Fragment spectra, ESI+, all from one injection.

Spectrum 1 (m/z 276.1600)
1. 84.044 [77] [C4H6NO+]
2. 84.081 [202] [C5H10N+]
3. 85.029 [1240] [C4H5O2+]
4. 86.096 [253] [C5H12N+]
5. 88.022 [297]
6. 98.060 [203] [C5H8NO+]
7. 99.044 [120] [C5H7O2+]
8. 103.039 [109] [C4H7O3+]
9. 110.071 [81]
10. 115.075 [80] [C6H11O2+]
11. 120.081 [211] [C8H10N+]
12. 129.102 [192]
13. 136.076 [370] [C8H10NO+]
14. 145.049 [151]
15. 184.097 [111] [C9H14NO3+ (loss of C7H8)]
16. 216.138 [80] [C14H18NO+ (loss of C2H4O2)]
17. 217.108 [132]
18. 230.116 [119]
19. 232.169 [73] [C15H22NO+ (loss of CO2)]
20. 240.138 [69] [C16H18NO+ (loss of 2 H2O)]
21. 258.149 [633] [C16H20NO2+ (loss of H2O)]
22. 276.159 [10000] [C16H22NO3+ (precursor)]
Assignment: Composition C16H22NO3+; not identified further. Estimated probability 0.91. Retention 2.6 min.

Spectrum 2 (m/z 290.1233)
1. 81.034 [124]
2. 84.044 [402] [C4H6NO+]
3. 84.081 [155]
4. 85.029 [428] [C4H5O2+]
5. 86.097 [158]
6. 96.044 [543] [C5H6NO+]
7. 97.028 [155]
8. 98.060 [599] [C5H8NO+]
9. 99.044 [392]
10. 109.029 [293]
11. 111.044 [111]
12. 120.081 [119]
13. 126.055 [1697] [C6H8NO2+]
14. 127.039 [179]
15. 129.055 [168]
16. 129.091 [126]
17. 129.102 [110]
18. 138.055 [10000] [C7H8NO2+]
19. 144.066 [2025] [C6H10NO3+]
20. 161.081 [173]
21. 168.066 [1716] [C8H10NO3+]
22. 186.076 [1046] [C8H12NO4+]
Assignment: Composition C12H20NO7+; not identified further. Class: Organooxygen compounds. Estimated probability 1.00. Retention 2.6 min.

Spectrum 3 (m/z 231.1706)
1. 81.070 [790] [C6H9+]
2. 84.081 [1151] [C5H10N+]
3. 86.097 [9683] [C5H12N+]
4. 93.070 [364]
5. 95.049 [444] [C6H7O+]
6. 101.060 [1521] [C5H9O2+]
7. 107.086 [1241] [C8H11+]
8. 109.065 [606] [C7H9O+]
9. 109.101 [1934] [C8H13+]
10. 114.091 [2610] [C6H12NO+]
11. 127.075 [735] [C7H11O2+]
12. 129.102 [978] [C6H13N2O+]
13. 130.086 [611] [C6H12NO2+]
14. 132.102 [9375] [C6H14NO2+ (loss of C5H9NO)]
15. 147.113 [374]
16. 151.112 [878] [C10H15O+ (loss of CH8N2O2)]
17. 173.128 [510] [C8H17N2O2+ (loss of C3H6O)]
18. 185.165 [3535] [C10H21N2O+ (loss of CH2O2)]
19. 202.123 [1144]
20. 213.160 [398] [C11H21N2O2+ (loss of H2O)]
21. 214.144 [2452] [C11H20NO3+ (loss of NH3)]
22. 231.171 [10000] [C11H23N2O3+ (precursor)]
Assignment: Composition C11H23N2O3+; not identified further. Class: Carboxylic acids and derivatives. Estimated probability 1.00. Retention 2.6 min.

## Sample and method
Source given for the study: environmental samples
Acquired on: Q Exactive
This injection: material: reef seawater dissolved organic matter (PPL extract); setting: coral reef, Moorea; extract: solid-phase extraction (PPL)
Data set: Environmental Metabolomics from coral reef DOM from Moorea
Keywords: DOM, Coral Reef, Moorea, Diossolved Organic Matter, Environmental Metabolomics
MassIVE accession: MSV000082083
